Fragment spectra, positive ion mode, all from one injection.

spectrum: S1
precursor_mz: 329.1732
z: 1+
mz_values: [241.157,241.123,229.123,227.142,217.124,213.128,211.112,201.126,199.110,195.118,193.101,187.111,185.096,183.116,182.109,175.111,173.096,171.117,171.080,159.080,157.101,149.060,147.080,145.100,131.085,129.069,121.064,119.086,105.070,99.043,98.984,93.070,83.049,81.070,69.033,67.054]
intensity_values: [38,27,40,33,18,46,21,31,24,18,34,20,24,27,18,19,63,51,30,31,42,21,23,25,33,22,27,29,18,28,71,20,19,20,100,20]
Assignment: Ion formula C20H25O4+; adduct and structure open. Confidence 0.99. Observed at 9.1 min.
Peak assignments: 241.123: C16H17O2+ loss of C4H8O2; 229.123: C15H17O2+ loss of C5H8O2; 213.128: C15H17O+ loss of C5H8O3; 211.112: C15H15O+ loss of C5H10O3; 195.118: C15H15+ loss of C5H10O4; 193.101: C15H13+ loss of C5H12O4; 187.111: C13H15O+ loss of C7H10O3; 185.096: C13H13O+ loss of C7H12O3; 183.116: C14H15+ loss of C6H10O4; 182.109: C14H14+•; 173.096: C12H13O+ loss of C8H12O3; 171.117: C13H15+ loss of C7H10O4; 171.080: C12H11O+ loss of C8H14O3; 159.080: C11H11O+ loss of C9H14O3; 157.101: C12H13+ loss of C8H12O4; 149.060: C9H9O2+ loss of C11H16O2; 147.080: C10H11O+ loss of C10H14O3; 131.085: C10H11+ loss of C10H14O4; 129.069: C10H9+; 121.064: C8H9O+; 119.086: C9H11+; 105.070: C8H9+; 99.043: C5H7O2+; 93.070: C7H9+; 83.049: C5H7O+; 81.070: C6H9+; 69.033: C4H5O+; 67.054: C5H7+

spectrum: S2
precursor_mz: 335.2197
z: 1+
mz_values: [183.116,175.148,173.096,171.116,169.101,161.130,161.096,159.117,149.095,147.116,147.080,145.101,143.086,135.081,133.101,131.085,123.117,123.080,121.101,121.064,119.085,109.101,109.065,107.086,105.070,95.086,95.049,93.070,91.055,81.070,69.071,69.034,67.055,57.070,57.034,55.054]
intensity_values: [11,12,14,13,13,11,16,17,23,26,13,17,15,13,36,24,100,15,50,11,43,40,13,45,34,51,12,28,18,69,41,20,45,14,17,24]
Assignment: Likely formula C20H30O4 ([M+H]+, ion C20H31O4+). Class: Prenol lipids. Confidence 0.85. Observed at 9.1 min.
Peak assignments: 175.148: C13H19+ loss of C7H12O4; 173.096: C12H13O+ loss of C8H18O3; 169.101: C13H13+ loss of C7H18O4; 161.096: C11H13O+ loss of C9H18O3; 159.117: C12H15+ loss of C8H16O4; 149.095: C10H13O+ loss of C10H18O3; 147.116: C11H15+ loss of C9H16O4; 147.080: C10H11O+ loss of C10H20O3; 145.101: C11H13+ loss of C9H18O4; 143.086: C11H11+ loss of C9H20O4; 135.081: C9H11O+; 133.101: C10H13+; 131.085: C10H11+; 123.117: C9H15+; 123.080: C8H11O+; 121.064: C8H9O+; 119.085: C9H11+; 109.101: C8H13+; 109.065: C7H9O+; 107.086: C8H11+; 105.070: C8H9+; 95.086: C7H11+; 95.049: C6H7O+; 93.070: C7H9+; 91.055: C7H7+; 81.070: C6H9+; 69.071: C5H9+; 69.034: C4H5O+; 67.055: C5H7+; 57.070: C4H9+; 57.034: C3H5O+; 55.054: C4H7+

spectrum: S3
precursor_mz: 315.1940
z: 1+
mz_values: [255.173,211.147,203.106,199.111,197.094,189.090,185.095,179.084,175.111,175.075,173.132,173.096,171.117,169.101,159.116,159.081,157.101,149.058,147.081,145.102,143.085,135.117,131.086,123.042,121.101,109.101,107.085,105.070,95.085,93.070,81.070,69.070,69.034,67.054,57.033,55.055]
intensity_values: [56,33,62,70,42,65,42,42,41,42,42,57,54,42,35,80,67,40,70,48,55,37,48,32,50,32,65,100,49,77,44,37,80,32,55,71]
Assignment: Ion formula C20H27O3+; adduct and structure open. Confidence 0.97. Observed at 9.1 min.
Peak assignments: 255.173: C18H23O+ loss of C2H4O2; 211.147: C16H19+ loss of C4H8O3; 203.106: C13H15O2+ loss of C7H12O; 199.111: C14H15O+ loss of C6H12O2; 189.090: C12H13O2+ loss of C8H14O; 175.111: C12H15O+ loss of C8H12O2; 175.075: C11H11O2+ loss of C9H16O; 173.132: C13H17+ loss of C7H10O3; 173.096: C12H13O+ loss of C8H14O2; 171.117: C13H15+ loss of C7H12O3; 169.101: C13H13+ loss of C7H14O3; 159.081: C11H11O+ loss of C9H16O2; 157.101: C12H13+ loss of C8H14O3; 147.081: C10H11O+ loss of C10H16O2; 145.102: C11H13+ loss of C9H14O3; 143.085: C11H11+ loss of C9H16O3; 135.117: C10H15+ loss of C10H12O3; 131.086: C10H11+ loss of C10H16O3; 109.101: C8H13+; 107.085: C8H11+; 105.070: C8H9+; 95.085: C7H11+; 93.070: C7H9+; 81.070: C6H9+; 69.070: C5H9+; 69.034: C4H5O+; 67.054: C5H7+; 57.033: C3H5O+; 55.055: C4H7+

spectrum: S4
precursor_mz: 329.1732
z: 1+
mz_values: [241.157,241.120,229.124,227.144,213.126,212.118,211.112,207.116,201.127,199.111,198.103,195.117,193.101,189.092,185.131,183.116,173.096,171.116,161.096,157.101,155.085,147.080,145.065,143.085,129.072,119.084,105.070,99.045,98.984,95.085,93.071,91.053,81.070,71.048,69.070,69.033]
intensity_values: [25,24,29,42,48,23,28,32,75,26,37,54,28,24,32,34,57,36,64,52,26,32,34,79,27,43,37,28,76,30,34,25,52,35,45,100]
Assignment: Ion formula C20H25O4+; adduct and structure open. Confidence 0.98. Observed at 9.1 min.
Peak assignments: 227.144: C16H19O+ loss of C4H6O3; 211.112: C15H15O+ loss of C5H10O3; 207.116: C16H15+ loss of C4H10O4; 201.127: C14H17O+ loss of C6H8O3; 199.111: C14H15O+ loss of C6H10O3; 198.103: C14H14O+•; 195.117: C15H15+ loss of C5H10O4; 193.101: C15H13+ loss of C5H12O4; 183.116: C14H15+ loss of C6H10O4; 173.096: C12H13O+ loss of C8H12O3; 171.116: C13H15+ loss of C7H10O4; 161.096: C11H13O+ loss of C9H12O3; 157.101: C12H13+ loss of C8H12O4; 155.085: C12H11+ loss of C8H14O4; 147.080: C10H11O+ loss of C10H14O3; 145.065: C10H9O+ loss of C10H16O3; 143.085: C11H11+ loss of C9H14O4; 105.070: C8H9+; 99.045: C5H7O2+; 95.085: C7H11+; 93.071: C7H9+; 91.053: C7H7+; 81.070: C6H9+; 71.048: C4H7O+; 69.070: C5H9+; 69.033: C4H5O+

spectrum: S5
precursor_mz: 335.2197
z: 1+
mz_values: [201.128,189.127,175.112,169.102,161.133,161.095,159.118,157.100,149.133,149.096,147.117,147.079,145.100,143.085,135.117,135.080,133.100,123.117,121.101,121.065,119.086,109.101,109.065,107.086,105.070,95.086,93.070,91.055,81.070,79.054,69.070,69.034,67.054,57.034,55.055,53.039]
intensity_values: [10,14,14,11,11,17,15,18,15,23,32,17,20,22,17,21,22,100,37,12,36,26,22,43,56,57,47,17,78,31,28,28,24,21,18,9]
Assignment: Likely formula C20H30O4 ([M+H]+, ion C20H31O4+). Confidence 0.92. Observed at 9.2 min.
Peak assignments: 201.128: C14H17O+ loss of C6H14O3; 189.127: C13H17O+ loss of C7H14O3; 175.112: C12H15O+ loss of C8H16O3; 169.102: C13H13+ loss of C7H18O4; 161.133: C12H17+ loss of C8H14O4; 161.095: C11H13O+ loss of C9H18O3; 159.118: C12H15+ loss of C8H16O4; 149.133: C11H17+ loss of C9H14O4; 149.096: C10H13O+ loss of C10H18O3; 147.117: C11H15+ loss of C9H16O4; 145.100: C11H13+ loss of C9H18O4; 143.085: C11H11+ loss of C9H20O4; 135.117: C10H15+; 135.080: C9H11O+; 133.100: C10H13+; 123.117: C9H15+; 121.065: C8H9O+; 119.086: C9H11+; 109.101: C8H13+; 109.065: C7H9O+; 107.086: C8H11+; 105.070: C8H9+; 95.086: C7H11+; 93.070: C7H9+; 91.055: C7H7+; 81.070: C6H9+; 79.054: C6H7+; 69.070: C5H9+; 69.034: C4H5O+; 67.054: C5H7+; 57.034: C3H5O+; 55.055: C4H7+; 53.039: C4H5+

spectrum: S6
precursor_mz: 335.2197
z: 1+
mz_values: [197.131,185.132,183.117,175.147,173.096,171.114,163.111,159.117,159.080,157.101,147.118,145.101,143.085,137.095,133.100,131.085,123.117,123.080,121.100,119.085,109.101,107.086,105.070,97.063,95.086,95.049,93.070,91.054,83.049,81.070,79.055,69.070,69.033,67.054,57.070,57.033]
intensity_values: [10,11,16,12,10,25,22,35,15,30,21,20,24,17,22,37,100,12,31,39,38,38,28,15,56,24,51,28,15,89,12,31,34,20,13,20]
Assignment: Likely formula C20H30O4 ([M+H]+, ion C20H31O4+). Confidence 0.92. Observed at 9.2 min.
Peak assignments: 185.132: C14H17+ loss of C6H14O4; 183.117: C14H15+ loss of C6H16O4; 175.147: C13H19+ loss of C7H12O4; 173.096: C12H13O+ loss of C8H18O3; 163.111: C11H15O+ loss of C9H16O3; 159.117: C12H15+ loss of C8H16O4; 159.080: C11H11O+ loss of C9H20O3; 157.101: C12H13+ loss of C8H18O4; 147.118: C11H15+ loss of C9H16O4; 145.101: C11H13+ loss of C9H18O4; 143.085: C11H11+ loss of C9H20O4; 133.100: C10H13+; 131.085: C10H11+; 123.117: C9H15+; 123.080: C8H11O+; 119.085: C9H11+; 109.101: C8H13+; 107.086: C8H11+; 105.070: C8H9+; 95.086: C7H11+; 95.049: C6H7O+; 93.070: C7H9+; 91.054: C7H7+; 83.049: C5H7O+; 81.070: C6H9+; 79.055: C6H7+; 69.070: C5H9+; 69.033: C4H5O+; 67.054: C5H7+; 57.070: C4H9+; 57.033: C3H5O+

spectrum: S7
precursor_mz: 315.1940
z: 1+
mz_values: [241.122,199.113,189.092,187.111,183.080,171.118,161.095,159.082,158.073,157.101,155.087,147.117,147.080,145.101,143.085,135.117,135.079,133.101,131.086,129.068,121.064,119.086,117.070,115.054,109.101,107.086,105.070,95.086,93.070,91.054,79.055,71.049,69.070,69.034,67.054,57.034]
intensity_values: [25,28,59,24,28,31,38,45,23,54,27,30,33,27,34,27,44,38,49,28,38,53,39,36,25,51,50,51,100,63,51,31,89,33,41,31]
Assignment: Likely formula C20H26O3 ([M+H]+, ion C20H27O3+). Confidence 0.71. Observed at 9.2 min.
Candidates for C20H26O3 [M+H]+, with the chance of each: 4-Oxoretinoic acid, CC(C=CC1=C(C)C(=O)CCC1(C)C)=CC=CC(C)=CC(=O)O, p=16%; Jolkinolide A, CC1=C2C(=CC3C4(C)CCCC(C)(C)C4CCC34OC24)OC1=O, p=8%; not listed, p=76%
Peak assignments: 241.122: C16H17O2+ loss of C4H10O; 199.113: C14H15O+ loss of C6H12O2; 189.092: C12H13O2+ loss of C8H14O; 187.111: C13H15O+ loss of C7H12O2; 183.080: C13H11O+ loss of C7H16O2; 171.118: C13H15+ loss of C7H12O3; 161.095: C11H13O+ loss of C9H14O2; 158.073: C11H10O+•; 157.101: C12H13+ loss of C8H14O3; 147.117: C11H15+ loss of C9H12O3; 147.080: C10H11O+ loss of C10H16O2; 145.101: C11H13+ loss of C9H14O3; 143.085: C11H11+ loss of C9H16O3; 135.117: C10H15+ loss of C10H12O3; 133.101: C10H13+ loss of C10H14O3; 131.086: C10H11+ loss of C10H16O3; 121.064: C8H9O+ loss of C12H18O2; 119.086: C9H11+ loss of C11H16O3; 117.070: C9H9+ loss of C11H18O3; 115.054: C9H7+; 109.101: C8H13+; 107.086: C8H11+; 105.070: C8H9+; 95.086: C7H11+; 93.070: C7H9+; 91.054: C7H7+; 79.055: C6H7+; 71.049: C4H7O+; 69.070: C5H9+; 69.034: C4H5O+; 67.054: C5H7+; 57.034: C3H5O+

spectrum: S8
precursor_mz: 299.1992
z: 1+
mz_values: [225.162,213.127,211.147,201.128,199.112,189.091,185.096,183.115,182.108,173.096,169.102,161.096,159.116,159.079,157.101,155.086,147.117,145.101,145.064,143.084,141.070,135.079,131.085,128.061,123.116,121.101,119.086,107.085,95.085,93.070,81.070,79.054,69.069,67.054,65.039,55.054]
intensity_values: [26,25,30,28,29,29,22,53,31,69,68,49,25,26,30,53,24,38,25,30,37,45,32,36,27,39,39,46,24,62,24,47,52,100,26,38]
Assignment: Ion formula C20H27O2+; adduct and structure open. Confidence 1.00. Observed at 9.2 min.
Candidates for C20H26O2 [M+H]+, with the chance of each: Norethindrone, C#CC1(O)CCC2C3CCC4=CC(=O)CCC4C3CCC21C, p=12%; not listed, p=88%
Peak assignments: 213.127: C15H17O+ loss of C5H10O; 201.128: C14H17O+ loss of C6H10O; 199.112: C14H15O+ loss of C6H12O; 189.091: C12H13O2+ loss of C8H14; 185.096: C13H13O+ loss of C7H14O; 182.108: C14H14+•; 173.096: C12H13O+ loss of C8H14O; 169.102: C13H13+ loss of C7H14O2; 161.096: C11H13O+ loss of C9H14O; 159.116: C12H15+ loss of C8H12O2; 157.101: C12H13+ loss of C8H14O2; 155.086: C12H11+ loss of C8H16O2; 147.117: C11H15+ loss of C9H12O2; 145.101: C11H13+ loss of C9H14O2; 145.064: C10H9O+ loss of C10H18O; 141.070: C11H9+ loss of C9H18O2; 131.085: C10H11+ loss of C10H16O2; 123.116: C9H15+ loss of C11H12O2; 119.086: C9H11+ loss of C11H16O2; 107.085: C8H11+ loss of C12H16O2; 95.085: C7H11+; 93.070: C7H9+; 81.070: C6H9+; 79.054: C6H7+; 69.069: C5H9+; 67.054: C5H7+; 65.039: C5H5+; 55.054: C4H7+

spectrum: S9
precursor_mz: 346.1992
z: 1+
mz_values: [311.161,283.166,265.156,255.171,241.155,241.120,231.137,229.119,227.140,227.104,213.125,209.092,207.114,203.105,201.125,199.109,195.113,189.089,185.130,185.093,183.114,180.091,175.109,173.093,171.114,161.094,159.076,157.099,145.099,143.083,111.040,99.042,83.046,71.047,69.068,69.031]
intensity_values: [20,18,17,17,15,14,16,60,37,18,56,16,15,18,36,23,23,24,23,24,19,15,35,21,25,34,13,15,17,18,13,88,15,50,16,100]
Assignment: Not annotated. Observed at 9.2 min.

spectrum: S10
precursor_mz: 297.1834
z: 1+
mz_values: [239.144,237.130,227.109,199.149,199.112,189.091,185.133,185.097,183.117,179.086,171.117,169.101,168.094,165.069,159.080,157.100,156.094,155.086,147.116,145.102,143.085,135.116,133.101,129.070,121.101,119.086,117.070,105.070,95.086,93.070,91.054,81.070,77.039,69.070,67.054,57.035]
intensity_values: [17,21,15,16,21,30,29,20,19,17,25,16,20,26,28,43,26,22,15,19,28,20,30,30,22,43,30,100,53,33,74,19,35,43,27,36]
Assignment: Ion formula C20H25O2+; adduct and structure open. Confidence 0.91. Observed at 9.3 min.
Peak assignments: 239.144: C17H19O+ loss of C3H6O; 199.112: C14H15O+ loss of C6H10O; 189.091: C12H13O2+ loss of C8H12; 185.133: C14H17+ loss of C6H8O2; 185.097: C13H13O+ loss of C7H12O; 183.117: C14H15+ loss of C6H10O2; 179.086: C14H11+ loss of C6H14O2; 171.117: C13H15+ loss of C7H10O2; 169.101: C13H13+ loss of C7H12O2; 168.094: C13H12+•; 165.069: C13H9+ loss of C7H16O2; 159.080: C11H11O+ loss of C9H14O; 156.094: C12H12+•; 155.086: C12H11+ loss of C8H14O2; 145.102: C11H13+ loss of C9H12O2; 143.085: C11H11+ loss of C9H14O2; 135.116: C10H15+ loss of C10H10O2; 133.101: C10H13+ loss of C10H12O2; 129.070: C10H9+ loss of C10H16O2; 119.086: C9H11+ loss of C11H14O2; 117.070: C9H9+ loss of C11H16O2; 105.070: C8H9+ loss of C12H16O2; 95.086: C7H11+; 93.070: C7H9+; 91.054: C7H7+; 81.070: C6H9+; 77.039: C6H5+; 69.070: C5H9+; 67.054: C5H7+

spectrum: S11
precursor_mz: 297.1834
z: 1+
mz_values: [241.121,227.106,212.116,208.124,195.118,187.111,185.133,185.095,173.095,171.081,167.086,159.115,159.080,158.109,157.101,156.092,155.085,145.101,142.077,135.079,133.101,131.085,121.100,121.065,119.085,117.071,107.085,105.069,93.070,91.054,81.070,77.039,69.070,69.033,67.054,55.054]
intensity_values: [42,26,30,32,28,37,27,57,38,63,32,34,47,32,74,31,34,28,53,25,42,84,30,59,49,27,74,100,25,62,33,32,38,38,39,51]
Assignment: Ion formula C20H25O2+; adduct and structure open. Confidence 0.95. Observed at 9.3 min.
Peak assignments: 208.124: C16H16+•; 195.118: C15H15+ loss of C5H10O2; 187.111: C13H15O+ loss of C7H10O; 185.133: C14H17+ loss of C6H8O2; 185.095: C13H13O+ loss of C7H12O; 171.081: C12H11O+ loss of C8H14O; 167.086: C13H11+ loss of C7H14O2; 159.080: C11H11O+ loss of C9H14O; 158.109: C12H14+•; 157.101: C12H13+ loss of C8H12O2; 155.085: C12H11+ loss of C8H14O2; 145.101: C11H13+ loss of C9H12O2; 133.101: C10H13+ loss of C10H12O2; 131.085: C10H11+ loss of C10H14O2; 121.065: C8H9O+ loss of C12H16O; 119.085: C9H11+ loss of C11H14O2; 117.071: C9H9+ loss of C11H16O2; 107.085: C8H11+ loss of C12H14O2; 105.069: C8H9+ loss of C12H16O2; 93.070: C7H9+; 91.054: C7H7+; 81.070: C6H9+; 77.039: C6H5+; 69.070: C5H9+; 69.033: C4H5O+; 67.054: C5H7+; 55.054: C4H7+

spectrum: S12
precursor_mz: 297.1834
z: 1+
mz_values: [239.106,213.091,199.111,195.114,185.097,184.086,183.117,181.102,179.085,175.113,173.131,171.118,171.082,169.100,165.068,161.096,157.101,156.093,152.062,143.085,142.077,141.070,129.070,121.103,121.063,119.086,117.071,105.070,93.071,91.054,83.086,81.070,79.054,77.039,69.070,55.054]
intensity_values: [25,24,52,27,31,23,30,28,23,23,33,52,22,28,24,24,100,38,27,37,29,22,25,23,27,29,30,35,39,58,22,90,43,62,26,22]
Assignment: Ion formula C20H25O2+; adduct and structure open. Confidence 0.97. Observed at 9.3 min.
Peak assignments: 239.106: C16H15O2+ loss of C4H10; 213.091: C14H13O2+ loss of C6H12; 185.097: C13H13O+ loss of C7H12O; 183.117: C14H15+ loss of C6H10O2; 181.102: C14H13+ loss of C6H12O2; 179.085: C14H11+ loss of C6H14O2; 161.096: C11H13O+ loss of C9H12O; 157.101: C12H13+ loss of C8H12O2; 156.093: C12H12+•; 152.062: C12H8+•; 143.085: C11H11+ loss of C9H14O2; 142.077: C11H10+•; 141.070: C11H9+ loss of C9H16O2; 129.070: C10H9+ loss of C10H16O2; 119.086: C9H11+ loss of C11H14O2; 117.071: C9H9+ loss of C11H16O2; 105.070: C8H9+ loss of C12H16O2; 93.071: C7H9+; 91.054: C7H7+; 83.086: C6H11+; 81.070: C6H9+; 79.054: C6H7+; 77.039: C6H5+; 69.070: C5H9+; 55.054: C4H7+

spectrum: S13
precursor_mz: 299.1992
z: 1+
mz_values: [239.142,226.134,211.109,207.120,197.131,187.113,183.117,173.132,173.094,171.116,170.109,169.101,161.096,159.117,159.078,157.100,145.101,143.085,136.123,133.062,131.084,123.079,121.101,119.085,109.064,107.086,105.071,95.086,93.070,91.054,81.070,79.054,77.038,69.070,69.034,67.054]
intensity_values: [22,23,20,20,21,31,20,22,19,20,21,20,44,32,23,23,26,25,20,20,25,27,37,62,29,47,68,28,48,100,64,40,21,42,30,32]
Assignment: Ion formula C20H27O2+; adduct and structure open. Confidence 0.99. Observed at 9.3 min.
Candidates for C20H26O2 [M+H]+, with the chance of each: CC=C(C)C=CC=C(C)C=CC1=C(C)C(=O)C(O)=CC1(C)C, p=4%; 4-oxoretinal, CC(C=CC=C(C)C=CC1=C(C)C(=O)CCC1(C)C)=CC=O, p=4%; CC(C=CC=C(C)C=CC12OC1(C)C=CCC2(C)C)=CC=O, p=3%; not listed, p=89%
Peak assignments: 183.117: C14H15+ loss of C6H12O2; 173.132: C13H17+ loss of C7H10O2; 171.116: C13H15+ loss of C7H12O2; 170.109: C13H14+•; 169.101: C13H13+ loss of C7H14O2; 161.096: C11H13O+ loss of C9H14O; 159.117: C12H15+ loss of C8H12O2; 145.101: C11H13+ loss of C9H14O2; 143.085: C11H11+ loss of C9H16O2; 119.085: C9H11+ loss of C11H16O2; 109.064: C7H9O+ loss of C13H18O; 107.086: C8H11+ loss of C12H16O2; 105.071: C8H9+ loss of C12H18O2; 95.086: C7H11+; 93.070: C7H9+; 91.054: C7H7+; 81.070: C6H9+; 79.054: C6H7+; 77.038: C6H5+; 69.070: C5H9+; 69.034: C4H5O+; 67.054: C5H7+

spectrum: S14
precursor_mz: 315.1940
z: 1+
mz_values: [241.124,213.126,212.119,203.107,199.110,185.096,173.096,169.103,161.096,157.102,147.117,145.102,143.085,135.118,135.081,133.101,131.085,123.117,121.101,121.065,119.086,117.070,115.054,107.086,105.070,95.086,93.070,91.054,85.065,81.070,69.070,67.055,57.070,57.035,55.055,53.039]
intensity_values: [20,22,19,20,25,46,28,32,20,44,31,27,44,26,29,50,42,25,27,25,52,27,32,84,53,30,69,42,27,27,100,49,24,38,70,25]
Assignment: Likely formula C20H26O3 ([M+H]+, ion C20H27O3+). Confidence 0.84. Observed at 9.3 min.
Candidates, with the chance of each: 4-Oxoretinoic acid, CC(C=CC1=C(C)C(=O)CCC1(C)C)=CC=CC(C)=CC(=O)O as [M+H]+, p=16%; Jolkinolide A, CC1=C2C(=CC3C4(C)CCCC(C)(C)C4CCC34OC24)OC1=O as [M+H]+, p=7%; CC1=C(CCc2ccoc2)C2(C)CCCC(C)(C)C2=COC1=O as [M+H]+, p=4%; CC1=C2C3OC34CCC3C(C)(C)CCCC3(C)C4C3OC23OC1O as [M+H-H2O]+, p=3%; not listed, p=70%
Peak assignments: 203.107: C13H15O2+ loss of C7H12O; 185.096: C13H13O+ loss of C7H14O2; 173.096: C12H13O+ loss of C8H14O2; 161.096: C11H13O+ loss of C9H14O2; 157.102: C12H13+ loss of C8H14O3; 147.117: C11H15+ loss of C9H12O3; 145.102: C11H13+ loss of C9H14O3; 143.085: C11H11+ loss of C9H16O3; 135.081: C9H11O+ loss of C11H16O2; 133.101: C10H13+ loss of C10H14O3; 131.085: C10H11+ loss of C10H16O3; 123.117: C9H15+ loss of C11H12O3; 121.065: C8H9O+ loss of C12H18O2; 119.086: C9H11+ loss of C11H16O3; 117.070: C9H9+ loss of C11H18O3; 115.054: C9H7+; 107.086: C8H11+; 105.070: C8H9+; 95.086: C7H11+; 93.070: C7H9+; 91.054: C7H7+; 85.065: C5H9O+; 81.070: C6H9+; 69.070: C5H9+; 67.055: C5H7+; 57.070: C4H9+; 55.055: C4H7+; 53.039: C4H5+

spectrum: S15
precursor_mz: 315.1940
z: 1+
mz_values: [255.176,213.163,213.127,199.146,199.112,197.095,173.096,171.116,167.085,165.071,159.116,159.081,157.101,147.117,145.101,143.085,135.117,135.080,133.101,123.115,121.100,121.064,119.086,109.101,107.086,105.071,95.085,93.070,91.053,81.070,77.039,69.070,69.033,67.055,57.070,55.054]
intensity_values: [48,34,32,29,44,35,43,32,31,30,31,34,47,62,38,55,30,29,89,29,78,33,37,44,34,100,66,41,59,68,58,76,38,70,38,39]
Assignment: Ion formula C20H27O3+; adduct and structure open. Confidence 0.98. Observed at 9.4 min.
Peak assignments: 255.176: C18H23O+ loss of C2H4O2; 213.163: C16H21+ loss of C4H6O3; 213.127: C15H17O+ loss of C5H10O2; 199.112: C14H15O+ loss of C6H12O2; 197.095: C14H13O+ loss of C6H14O2; 173.096: C12H13O+ loss of C8H14O2; 171.116: C13H15+ loss of C7H12O3; 167.085: C13H11+ loss of C7H16O3; 159.116: C12H15+ loss of C8H12O3; 159.081: C11H11O+ loss of C9H16O2; 157.101: C12H13+ loss of C8H14O3; 147.117: C11H15+ loss of C9H12O3; 145.101: C11H13+ loss of C9H14O3; 143.085: C11H11+ loss of C9H16O3; 135.117: C10H15+ loss of C10H12O3; 135.080: C9H11O+ loss of C11H16O2; 133.101: C10H13+ loss of C10H14O3; 121.064: C8H9O+ loss of C12H18O2; 119.086: C9H11+ loss of C11H16O3; 109.101: C8H13+; 107.086: C8H11+; 105.071: C8H9+; 95.085: C7H11+; 93.070: C7H9+; 91.053: C7H7+; 81.070: C6H9+; 77.039: C6H5+; 69.070: C5H9+; 69.033: C4H5O+; 67.055: C5H7+; 57.070: C4H9+; 55.054: C4H7+

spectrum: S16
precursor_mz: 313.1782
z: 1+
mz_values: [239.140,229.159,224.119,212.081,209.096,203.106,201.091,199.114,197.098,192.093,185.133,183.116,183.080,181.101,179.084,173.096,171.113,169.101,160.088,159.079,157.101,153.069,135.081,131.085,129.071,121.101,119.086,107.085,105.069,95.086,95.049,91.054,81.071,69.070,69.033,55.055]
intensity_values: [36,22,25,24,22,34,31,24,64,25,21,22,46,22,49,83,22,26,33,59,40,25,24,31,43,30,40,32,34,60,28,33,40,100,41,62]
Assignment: Ion formula C20H25O3+; adduct and structure open. Confidence 0.97. Observed at 9.4 min.
Peak assignments: 229.159: C16H21O+ loss of C4H4O2; 224.119: C16H16O+•; 209.096: C15H13O+ loss of C5H12O2; 203.106: C13H15O2+ loss of C7H10O; 201.091: C13H13O2+ loss of C7H12O; 192.093: C15H12+•; 185.133: C14H17+ loss of C6H8O3; 183.116: C14H15+ loss of C6H10O3; 183.080: C13H11O+ loss of C7H14O2; 181.101: C14H13+ loss of C6H12O3; 173.096: C12H13O+ loss of C8H12O2; 169.101: C13H13+ loss of C7H12O3; 160.088: C11H12O+•; 157.101: C12H13+ loss of C8H12O3; 153.069: C12H9+ loss of C8H16O3; 135.081: C9H11O+ loss of C11H14O2; 131.085: C10H11+ loss of C10H14O3; 129.071: C10H9+ loss of C10H16O3; 119.086: C9H11+ loss of C11H14O3; 107.085: C8H11+; 105.069: C8H9+; 95.086: C7H11+; 95.049: C6H7O+; 91.054: C7H7+; 69.070: C5H9+; 69.033: C4H5O+; 55.055: C4H7+

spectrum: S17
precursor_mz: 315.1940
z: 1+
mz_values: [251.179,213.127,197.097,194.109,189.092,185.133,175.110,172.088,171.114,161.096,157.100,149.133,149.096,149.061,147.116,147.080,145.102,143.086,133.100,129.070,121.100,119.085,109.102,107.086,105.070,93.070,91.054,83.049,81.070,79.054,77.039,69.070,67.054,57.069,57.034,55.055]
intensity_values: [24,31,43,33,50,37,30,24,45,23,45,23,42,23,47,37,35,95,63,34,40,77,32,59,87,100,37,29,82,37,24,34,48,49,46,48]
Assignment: Likely formula C20H26O3 ([M+H]+, ion C20H27O3+). Confidence 0.83. Observed at 9.4 min.
Peak assignments: 251.179: C19H23+ loss of CH2O2 + H2O; 213.127: C15H17O+ loss of C5H10O2; 194.109: C15H14+•; 189.092: C12H13O2+ loss of C8H14O; 185.133: C14H17+ loss of C6H10O3; 172.088: C12H12O+•; 161.096: C11H13O+ loss of C9H14O2; 149.133: C11H17+ loss of C9H10O3; 149.096: C10H13O+ loss of C10H14O2; 149.061: C9H9O2+ loss of C11H18O; 147.116: C11H15+ loss of C9H12O3; 147.080: C10H11O+ loss of C10H16O2; 145.102: C11H13+ loss of C9H14O3; 143.086: C11H11+ loss of C9H16O3; 133.100: C10H13+ loss of C10H14O3; 129.070: C10H9+ loss of C10H18O3; 119.085: C9H11+ loss of C11H16O3; 109.102: C8H13+; 107.086: C8H11+; 105.070: C8H9+; 93.070: C7H9+; 91.054: C7H7+; 83.049: C5H7O+; 81.070: C6H9+; 79.054: C6H7+; 77.039: C6H5+; 69.070: C5H9+; 67.054: C5H7+; 57.069: C4H9+; 57.034: C3H5O+; 55.055: C4H7+

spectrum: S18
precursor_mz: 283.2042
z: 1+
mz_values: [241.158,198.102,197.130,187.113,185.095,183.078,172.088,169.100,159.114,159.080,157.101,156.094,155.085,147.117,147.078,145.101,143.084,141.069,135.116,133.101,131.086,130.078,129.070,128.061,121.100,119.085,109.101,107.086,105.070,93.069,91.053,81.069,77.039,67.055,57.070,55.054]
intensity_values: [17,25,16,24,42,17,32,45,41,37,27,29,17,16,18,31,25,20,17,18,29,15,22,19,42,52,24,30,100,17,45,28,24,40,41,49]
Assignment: Ion formula C20H27O+; adduct and structure open. Confidence 0.91. Observed at 9.5 min.
Peak assignments: 241.158: C17H21O+ loss of C3H6; 187.113: C13H15O+ loss of C7H12; 172.088: C12H12O+•; 169.100: C13H13+ loss of C7H14O; 159.080: C11H11O+ loss of C9H16; 157.101: C12H13+ loss of C8H14O; 156.094: C12H12+•; 155.085: C12H11+ loss of C8H16O; 147.117: C11H15+ loss of C9H12O; 145.101: C11H13+ loss of C9H14O; 141.069: C11H9+ loss of C9H18O; 135.116: C10H15+ loss of C10H12O; 133.101: C10H13+ loss of C10H14O; 131.086: C10H11+ loss of C10H16O; 130.078: C10H10+•; 129.070: C10H9+ loss of C10H18O; 119.085: C9H11+ loss of C11H16O; 109.101: C8H13+ loss of C12H14O; 107.086: C8H11+ loss of C12H16O; 105.070: C8H9+ loss of C12H18O; 93.069: C7H9+ loss of C13H18O; 91.053: C7H7+ loss of C13H20O; 81.069: C6H9+; 77.039: C6H5+; 67.055: C5H7+; 57.070: C4H9+; 55.054: C4H7+

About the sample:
Organism: Sandwithia guyanensis
MS platform: 6520 Quadrupole Time-of-Flight LC/MS
Study design: Untargeted LC-MS/MS profiling of a Sandwithia guyanensis bark extract and its chromatographic fractions. The runs are fractions of one extract, so no group comparison is designed.
Preparation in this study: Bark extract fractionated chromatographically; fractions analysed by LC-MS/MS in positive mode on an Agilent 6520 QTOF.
Material: bark
Fraction: F5
Project: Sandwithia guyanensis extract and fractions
Keywords: Sandwithia, Euphorbiaceae
MassIVE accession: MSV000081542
